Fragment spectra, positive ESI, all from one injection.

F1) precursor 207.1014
strong (>30%): 123.080 [C8H11O+ (loss of C4H4O2)] 147.080 [C10H11O+ (loss of C2H4O2)] 161.096 [C11H13O+ (loss of CH2O2)] 179.106 [C11H15O2+ (loss of CO)] 189.091 [C12H13O2+ (loss of H2O)] 207.099
medium (5-30%): 55.018 [C3H3O+] 73.065 [C4H9O+] 79.054 [C6H7+] 81.034 [C5H5O+] 91.054 [C7H7+] 95.086 [C7H11+] 105.070 [C8H9+] 109.065 [C7H9O+ (loss of C5H6O2)] 119.086 [C9H11+ (loss of C3H4O3)] 121.028 [C7H5O2+ (loss of C5H10O)] 133.101 [C10H13+ (loss of C2H2O3)] 143.086 [C11H11+ (loss of CH2O2 + H2O)] 147.117 161.012 161.060 [C10H9O2+ (loss of C2H6O)] 190.108
Interpretation: The ion is C12H15O3+. Retention 2.7 min.

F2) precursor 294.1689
strong (>30%): 276.159 [C16H22NO3+ (loss of H2O)] 294.169 [C16H24NO4+ (precursor)]
medium (5-30%): 95.085 [C7H11+] 120.011 178.122 [C11H16NO+] 189.102 231.054 248.164 [C15H22NO2+ (loss of CH2O2)] 277.163
weak (<5%): 100.075 [C5H10NO+] 109.101 [C8H13+] 122.027 137.096 [C9H13O+] 155.106 [C9H15O2+] 213.043 249.064 251.138 258.148 [C16H20NO2+ (loss of 2 H2O)] 276.127
Interpretation: The ion is C16H24NO4+. Retention 2.7 min.

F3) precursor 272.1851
strong (>30%): 85.028 [C4H5O2+] 272.185 [C14H26NO4+ (precursor)]
medium (5-30%): 60.081 [C3H10N+] 83.086 [C6H11+] 213.112 [C11H17O4+ (loss of C3H9N)]
weak (<5%): 111.080 [C7H11O+]
Interpretation: Level 3: CAR 7:1 | C14H25NO4 | [M+H]+. Retention 2.7 min.

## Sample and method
Source: Homo sapiens
MS platform: Q Exactive
Study design: Urine from children with or without type 1 diabetes and with normal weight or overweight was profiled by untargeted LC-MS/MS. The dataset served as a test set for Ion Identity Molecular Networking. Solvent blanks were included.
Material: urine
Method: C18 RP-UHPLC, positive mode, Q Exactive
Clinical group: no diabetes, overweight
Title: IIN - Seed Urine Data
